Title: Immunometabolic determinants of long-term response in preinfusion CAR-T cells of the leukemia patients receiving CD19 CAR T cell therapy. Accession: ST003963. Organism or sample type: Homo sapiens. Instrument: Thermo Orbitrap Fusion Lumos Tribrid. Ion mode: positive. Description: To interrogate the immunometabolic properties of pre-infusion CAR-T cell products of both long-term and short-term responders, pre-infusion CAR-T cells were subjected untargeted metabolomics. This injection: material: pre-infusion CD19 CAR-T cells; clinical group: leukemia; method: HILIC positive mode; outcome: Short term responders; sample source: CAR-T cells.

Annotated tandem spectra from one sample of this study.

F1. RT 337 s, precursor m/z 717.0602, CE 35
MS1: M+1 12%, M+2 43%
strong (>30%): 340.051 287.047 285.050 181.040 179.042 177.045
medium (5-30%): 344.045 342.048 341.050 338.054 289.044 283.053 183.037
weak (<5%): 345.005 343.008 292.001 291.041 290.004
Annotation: Not annotated.

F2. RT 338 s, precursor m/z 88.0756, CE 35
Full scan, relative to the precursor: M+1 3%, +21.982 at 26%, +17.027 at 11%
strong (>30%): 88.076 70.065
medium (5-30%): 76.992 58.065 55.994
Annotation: Composition C4H10NO+; not identified further. May be an in-source fragment. Estimated probability 1.00.
Peak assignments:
- 58.065: C3H8N+ (CH2O lost)
- 70.065: C4H8N+ (H2O lost)
- 88.076: C4H10NO+ precursor

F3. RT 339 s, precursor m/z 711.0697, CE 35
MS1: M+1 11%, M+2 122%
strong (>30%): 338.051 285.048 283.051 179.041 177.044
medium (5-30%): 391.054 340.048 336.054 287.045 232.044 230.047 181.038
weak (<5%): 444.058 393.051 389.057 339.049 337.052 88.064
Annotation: No confident match or formula.

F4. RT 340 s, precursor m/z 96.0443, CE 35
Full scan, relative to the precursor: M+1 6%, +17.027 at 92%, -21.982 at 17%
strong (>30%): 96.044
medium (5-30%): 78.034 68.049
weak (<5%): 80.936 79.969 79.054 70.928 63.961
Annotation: C5H6NO+; most likely C5H5NO as [M+H]+. No structure assigned. Estimated probability 0.92.
Ranked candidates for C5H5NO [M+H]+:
- 3-hydroxypyridine, Oc1cccnc1, p=8%
- 2-Pyridone, O=c1cccc[nH]1, p=7%
- 4-Pyridinol, O=c1cc[nH]cc1, p=4%
- not listed, p=81%
Peak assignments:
- 68.049: C4H6N+ (CO lost)
- 78.034: C5H4N+ (H2O lost)
- 96.044: C5H6NO+ precursor

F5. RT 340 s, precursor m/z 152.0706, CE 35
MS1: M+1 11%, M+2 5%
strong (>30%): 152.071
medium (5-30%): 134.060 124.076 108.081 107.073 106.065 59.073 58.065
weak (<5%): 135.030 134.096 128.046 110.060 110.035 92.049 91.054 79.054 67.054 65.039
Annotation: C8H10NO2+; most likely C8H9NO2 as [M+H]+. No structure assigned. Class: Pyridines and derivatives. Estimated probability 0.97.
Peak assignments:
- 65.039: C5H5+ (C3H5NO2 lost)
- 67.054: C5H7+ (C3H3NO2 lost)
- 79.054: C6H7+ (C2H3NO2 lost)
- 91.054: C7H7+ (CH3NO2 lost)
- 106.065: C7H8N+ (CH2O2 lost)
- 107.073: C7H9N+•
- 108.081: C7H10N+ (CO2 lost)
- 110.060: C6H8NO+ (C2H2O lost)
- 124.076: C7H10NO+ (CO lost)
- 134.060: C8H8NO+ (H2O lost)
- 152.071: C8H10NO2+ precursor

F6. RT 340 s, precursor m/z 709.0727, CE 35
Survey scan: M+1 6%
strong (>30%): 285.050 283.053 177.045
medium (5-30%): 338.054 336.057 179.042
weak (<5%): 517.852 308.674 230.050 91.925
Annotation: Not annotated.

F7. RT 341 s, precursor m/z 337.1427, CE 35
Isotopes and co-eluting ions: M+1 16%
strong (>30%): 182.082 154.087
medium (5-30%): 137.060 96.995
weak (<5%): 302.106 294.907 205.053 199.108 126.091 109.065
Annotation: Tentative composition C13H25N2O6S+. Estimated probability 0.74.
Peak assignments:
- 96.995: CH5O3S+
- 137.060: C8H9O2+
- 154.087: C8H12NO2+ (C5H13NO4S lost)
- 182.082: C9H12NO3+ (C4H13NO3S lost)

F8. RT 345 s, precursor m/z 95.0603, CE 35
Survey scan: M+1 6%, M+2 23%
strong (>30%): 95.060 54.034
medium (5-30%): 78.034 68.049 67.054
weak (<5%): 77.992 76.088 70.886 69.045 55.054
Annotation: Composition C5H7N2+; not identified further. Estimated probability 1.00.
Peak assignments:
- 54.034: C3H4N+ (C2H3N lost)
- 55.054: C4H7+ (CN2 lost)
- 68.049: C4H6N+ (HCN lost)
- 69.045: C3H5N2+ (C2H2 lost)
- 78.034: C5H4N+ (NH3 lost)
- 95.060: C5H7N2+ precursor

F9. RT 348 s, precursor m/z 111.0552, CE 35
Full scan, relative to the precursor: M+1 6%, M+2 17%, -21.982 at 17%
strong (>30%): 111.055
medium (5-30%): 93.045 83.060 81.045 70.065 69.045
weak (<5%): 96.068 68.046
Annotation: C5H7N2O+; most likely C5H6N2O as [M+H]+. No structure assigned. Estimated probability 0.93.
Ranked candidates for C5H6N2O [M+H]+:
- 1-(1H-imidazol-5-yl)ethanone, CC(=O)c1cnc[nH]1, p=6%
- 4-methylpyrimidin-2-ol, Cc1ccnc(=O)[nH]1, p=4%
- 4-amino-1H-pyridin-2-one, Nc1cc[nH]c(=O)c1, p=3%
- 1,2-diazabicyclo[3.2.0]hept-3-en-6-one, O=C1CN2NC=CC12, p=3%
- not listed, p=84%
Peak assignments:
- 69.045: C3H5N2+ (C2H2O lost)
- 81.045: C4H5N2+ (CH2O lost)
- 83.060: C4H7N2+ (CO lost)
- 93.045: C5H5N2+ (H2O lost)
- 111.055: C5H7N2O+ precursor

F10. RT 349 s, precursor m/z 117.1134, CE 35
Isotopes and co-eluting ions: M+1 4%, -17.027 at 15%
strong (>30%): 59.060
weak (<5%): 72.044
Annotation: Composition C4H13N4+; not identified further. Estimated probability 0.99.
Peak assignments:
- 59.060: C2H7N2+ (C2H6N2 lost)

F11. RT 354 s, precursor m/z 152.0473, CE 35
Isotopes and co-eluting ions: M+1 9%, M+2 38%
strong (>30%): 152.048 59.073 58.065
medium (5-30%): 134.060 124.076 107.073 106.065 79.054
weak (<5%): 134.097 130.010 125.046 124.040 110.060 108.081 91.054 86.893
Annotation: Composition C6H11KNO+; not identified further. Another ion of the same compound would help confirm this. Estimated probability 0.98.
Peak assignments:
- 58.065: C3H8N+ (C3H3KO lost)
- 79.054: C6H7+ (H4KNO lost)
- 152.048: C6H11KNO+ precursor

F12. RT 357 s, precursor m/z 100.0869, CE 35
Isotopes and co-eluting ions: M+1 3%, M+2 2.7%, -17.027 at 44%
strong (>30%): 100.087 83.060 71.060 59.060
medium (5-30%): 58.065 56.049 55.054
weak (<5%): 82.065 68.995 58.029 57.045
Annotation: Composition C4H10N3+; not identified further. Class: Organonitrogen compounds. Estimated probability 1.00.
Peak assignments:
- 56.049: C3H6N+ (CH4N2 lost)
- 58.065: C3H8N+ (CH2N2 lost)
- 59.060: C2H7N2+ (C2H3N lost)
- 71.060: C3H7N2+ (CH3N lost)
- 83.060: C4H7N2+ (NH3 lost)
- 100.087: C4H10N3+ precursor

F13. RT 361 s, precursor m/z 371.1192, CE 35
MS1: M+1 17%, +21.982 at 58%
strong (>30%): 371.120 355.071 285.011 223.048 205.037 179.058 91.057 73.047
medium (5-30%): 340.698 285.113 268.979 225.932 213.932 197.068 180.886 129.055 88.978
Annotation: Unassigned.

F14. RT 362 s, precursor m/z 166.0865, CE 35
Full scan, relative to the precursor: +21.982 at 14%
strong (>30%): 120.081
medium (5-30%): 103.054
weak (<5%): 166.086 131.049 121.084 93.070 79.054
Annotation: [M+H]+ of Phenylalanine (C9H11NO2); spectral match. OC(=O)C(N)Cc1ccccc1.
Peak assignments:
- 79.054: C6H7+ (C3H5NO2 lost)
- 93.070: C7H9+ (C2H3NO2 lost)
- 103.054: C8H7+ (CH5NO2 lost)
- 120.081: C8H10N+ (CH2O2 lost)
- 131.049: C9H7O+ (H2O + NH3 lost)
- 166.086: C9H12NO2+ precursor

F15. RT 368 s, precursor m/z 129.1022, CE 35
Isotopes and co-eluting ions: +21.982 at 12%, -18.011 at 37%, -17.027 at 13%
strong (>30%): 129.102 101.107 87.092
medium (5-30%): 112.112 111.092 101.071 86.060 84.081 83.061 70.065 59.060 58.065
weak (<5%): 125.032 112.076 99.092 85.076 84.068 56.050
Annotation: C6H13N2O+; most likely C6H12N2O as [M+H]+. No structure assigned. Estimated probability 0.98.
Ranked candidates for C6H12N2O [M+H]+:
- 4-methylpiperazine-1-carbaldehyde, CN1CCN(C=O)CC1, p=35%
- 1-Acetylpiperazine, CC(=O)N1CCNCC1, p=4%
- not listed, p=61%
Peak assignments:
- 56.050: C3H6N+ (C3H7NO lost)
- 58.065: C3H8N+ (C3H5NO lost)
- 59.060: C2H7N2+ (C4H6O lost)
- 70.065: C4H8N+ (C2H5NO lost)
- 83.061: C4H7N2+ (C2H6O lost)
- 84.081: C5H10N+ (CH3NO lost)
- 85.076: C4H9N2+ (C2H4O lost)
- 86.060: C4H8NO+ (C2H5N lost)
- 87.092: C4H11N2+ (C2H2O lost)
- 99.092: C5H11N2+ (CH2O lost)
- 101.071: C4H9N2O+ (C2H4 lost)
- 101.107: C5H13N2+ (CO lost)
- 111.092: C6H11N2+ (H2O lost)
- 112.076: C6H10NO+ (NH3 lost)
- 129.102: C6H13N2O+ precursor

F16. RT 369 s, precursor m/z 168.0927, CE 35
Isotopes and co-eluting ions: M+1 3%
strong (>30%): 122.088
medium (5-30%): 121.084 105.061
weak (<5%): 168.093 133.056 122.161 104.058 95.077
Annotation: No annotation.

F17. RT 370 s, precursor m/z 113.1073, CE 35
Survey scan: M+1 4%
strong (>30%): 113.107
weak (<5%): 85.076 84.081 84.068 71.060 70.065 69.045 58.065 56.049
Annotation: Neutral formula C6H12N2 ([M+H]+); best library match 1,4-Diazabicyclo[2.2.2]octane, SMILES C1CN2CCN1CC2.
Peak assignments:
- 56.049: C3H6N+ (C3H7N lost)
- 58.065: C3H8N+ (C3H5N lost)
- 70.065: C4H8N+ (C2H5N lost)
- 84.081: C5H10N+ (CH3N lost)
- 113.107: C6H13N2+ precursor

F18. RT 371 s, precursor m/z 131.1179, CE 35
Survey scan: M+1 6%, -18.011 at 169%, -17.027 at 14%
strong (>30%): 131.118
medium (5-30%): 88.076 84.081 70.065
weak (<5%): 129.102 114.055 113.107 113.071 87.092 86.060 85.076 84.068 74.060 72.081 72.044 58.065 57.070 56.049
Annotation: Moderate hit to 1-Piperazineethanol, N1CCN(CCO)CC1; C6H14N2O as [M+H]+. The formula is firmer than the structure.
Peak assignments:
- 56.049: C3H6N+ (C3H9NO lost)
- 58.065: C3H8N+ (C3H7NO lost)
- 70.065: C4H8N+ (C2H7NO lost)
- 84.081: C5H10N+ (CH5NO lost)
- 88.076: C4H10NO+ (C2H5N lost)
- 113.107: C6H13N2+ (H2O lost)
- 131.118: C6H15N2O+ precursor

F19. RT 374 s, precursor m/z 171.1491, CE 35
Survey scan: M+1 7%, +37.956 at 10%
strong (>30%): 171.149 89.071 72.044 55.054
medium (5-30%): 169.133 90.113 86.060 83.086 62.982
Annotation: C9H19N2O+; most likely C9H18N2O as [M+H]+. No structure assigned. Estimated probability 0.88.
Ranked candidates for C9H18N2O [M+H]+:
- 3-Cyclohexyl-1,1-dimethylurea, CN(C)C(=O)NC1CCCCC1, p=14%
- not listed, p=86%
Peak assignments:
- 55.054: C4H7+ (C5H12N2O lost)
- 72.044: C3H6NO+ (C6H13N lost)
- 83.086: C6H11+ (C3H8N2O lost)
- 86.060: C4H8NO+ (C5H11N lost)
- 89.071: C3H9N2O+ (C6H10 lost)
- 171.149: C9H19N2O+ precursor

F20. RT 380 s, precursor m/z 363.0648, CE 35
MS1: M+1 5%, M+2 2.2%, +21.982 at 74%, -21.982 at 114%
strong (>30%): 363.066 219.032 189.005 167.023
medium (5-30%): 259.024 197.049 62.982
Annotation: Not annotated.

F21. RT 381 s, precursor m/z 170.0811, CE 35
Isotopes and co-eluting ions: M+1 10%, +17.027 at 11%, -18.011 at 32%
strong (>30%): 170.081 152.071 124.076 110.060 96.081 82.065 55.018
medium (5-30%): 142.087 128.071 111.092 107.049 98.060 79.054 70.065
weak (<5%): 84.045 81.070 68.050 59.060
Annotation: Composition C8H12NO3+; not identified further. Estimated probability 1.00.
Peak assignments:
- 55.018: C3H3O+ (C5H9NO2 lost)
- 70.065: C4H8N+ (C4H4O3 lost)
- 79.054: C6H7+ (C2H5NO3 lost)
- 82.065: C5H8N+ (C3H4O3 lost)
- 96.081: C6H10N+ (C2H2O3 lost)
- 98.060: C5H8NO+ (C3H4O2 lost)
- 107.049: C7H7O+ (CH5NO2 lost)
- 110.060: C6H8NO+ (C2H4O2 lost)
- 124.076: C7H10NO+ (CH2O2 lost)
- 128.071: C6H10NO2+ (C2H2O lost)
- 142.087: C7H12NO2+ (CO lost)
- 152.071: C8H10NO2+ (H2O lost)
- 170.081: C8H12NO3+ precursor

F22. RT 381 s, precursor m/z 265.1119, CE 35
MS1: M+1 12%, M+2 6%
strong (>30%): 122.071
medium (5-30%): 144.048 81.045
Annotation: Composition C12H17N4OS+; not identified further. Estimated probability 1.00.
Peak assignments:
- 81.045: C4H5N2+ (C8H12N2OS lost)
- 122.071: C6H8N3+ (C6H9NOS lost)
- 144.048: C6H10NOS+ (C6H7N3 lost)

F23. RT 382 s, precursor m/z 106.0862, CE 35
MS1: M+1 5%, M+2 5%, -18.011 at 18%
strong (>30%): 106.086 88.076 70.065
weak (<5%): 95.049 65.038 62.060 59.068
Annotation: Diethanolamine, OCCNCCO; C4H11NO2, [M+H]+. No standard was run. Class: Organonitrogen compounds. Estimated probability 0.93.
Ranked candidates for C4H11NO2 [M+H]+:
- Diethanolamine, OCCNCCO, p=93%
- not listed, p=7%
Peak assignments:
- 70.065: C4H8N+ (2 H2O lost)
- 88.076: C4H10NO+ (H2O lost)
- 106.086: C4H12NO2+ precursor

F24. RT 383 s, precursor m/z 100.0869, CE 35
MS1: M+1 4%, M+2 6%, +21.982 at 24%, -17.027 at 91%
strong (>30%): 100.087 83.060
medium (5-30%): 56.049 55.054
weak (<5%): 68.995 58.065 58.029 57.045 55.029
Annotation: C4H10N3+; most likely C4H9N3 as [M+H]+. No structure assigned. Estimated probability 0.79.
Peak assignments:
- 56.049: C3H6N+ (CH4N2 lost)
- 83.060: C4H7N2+ (NH3 lost)
- 100.087: C4H10N3+ precursor

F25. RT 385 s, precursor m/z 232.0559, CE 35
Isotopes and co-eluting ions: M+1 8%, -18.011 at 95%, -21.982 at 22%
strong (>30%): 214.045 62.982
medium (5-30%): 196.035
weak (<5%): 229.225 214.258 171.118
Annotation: Unassigned.

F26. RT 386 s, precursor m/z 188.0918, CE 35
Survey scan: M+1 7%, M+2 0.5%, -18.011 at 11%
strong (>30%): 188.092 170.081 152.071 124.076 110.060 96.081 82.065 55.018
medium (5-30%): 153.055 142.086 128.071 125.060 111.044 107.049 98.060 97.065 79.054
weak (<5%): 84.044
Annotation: C8H14NO4+; most likely C8H13NO4 as [M+H]+. No structure assigned. Estimated probability 0.73.
Ranked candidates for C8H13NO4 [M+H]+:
- N=C(CCCC(=O)O)CCC(=O)O (in silico), p=11%
- not listed, p=89%
Peak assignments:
- 55.018: C3H3O+ (C5H11NO3 lost)
- 79.054: C6H7+ (C2H7NO4 lost)
- 82.065: C5H8N+ (C3H6O4 lost)
- 96.081: C6H10N+ (C2H4O4 lost)
- 97.065: C6H9O+ (C2H5NO3 lost)
- 98.060: C5H8NO+ (C3H6O3 lost)
- 107.049: C7H7O+ (CH7NO3 lost)
- 110.060: C6H8NO+ (C2H6O3 lost)
- 111.044: C6H7O2+ (C2H7NO2 lost)
- 124.076: C7H10NO+ (CH2O2 + H2O lost)
- 125.060: C7H9O2+ (CH5NO2 lost)
- 128.071: C6H10NO2+ (C2H4O2 lost)
- 142.086: C7H12NO2+ (CH2O2 lost)
- 152.071: C8H10NO2+ (2 H2O lost)
- 153.055: C8H9O3+ (H2O + NH3 lost)
- 170.081: C8H12NO3+ (H2O lost)
- 188.092: C8H14NO4+ precursor

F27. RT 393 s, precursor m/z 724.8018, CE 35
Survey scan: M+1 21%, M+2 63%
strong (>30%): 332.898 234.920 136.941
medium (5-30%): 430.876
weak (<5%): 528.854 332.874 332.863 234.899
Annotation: Unknown.

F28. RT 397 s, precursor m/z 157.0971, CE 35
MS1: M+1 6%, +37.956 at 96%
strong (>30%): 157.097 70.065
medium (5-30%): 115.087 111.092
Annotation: C7H13N2O2+; most likely C7H12N2O2 as [M+H]+. No structure assigned. Class: Carboxylic acids and derivatives. Estimated probability 0.90.
Ranked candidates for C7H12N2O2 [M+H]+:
- 4-Homoectoine, CC1=NCCCC(C(=O)O)N1, p=18%
- not listed, p=82%
Peak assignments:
- 70.065: C4H8N+ (C3H5NO2 lost)
- 111.092: C6H11N2+ (CH2O2 lost)
- 115.087: C5H11N2O+ (C2H2O lost)
- 157.097: C7H13N2O2+ precursor

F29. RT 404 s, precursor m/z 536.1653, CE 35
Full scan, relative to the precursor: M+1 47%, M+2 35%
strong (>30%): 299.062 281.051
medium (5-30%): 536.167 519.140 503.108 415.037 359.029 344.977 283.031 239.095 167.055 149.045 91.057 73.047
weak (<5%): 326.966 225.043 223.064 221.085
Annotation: Unknown.
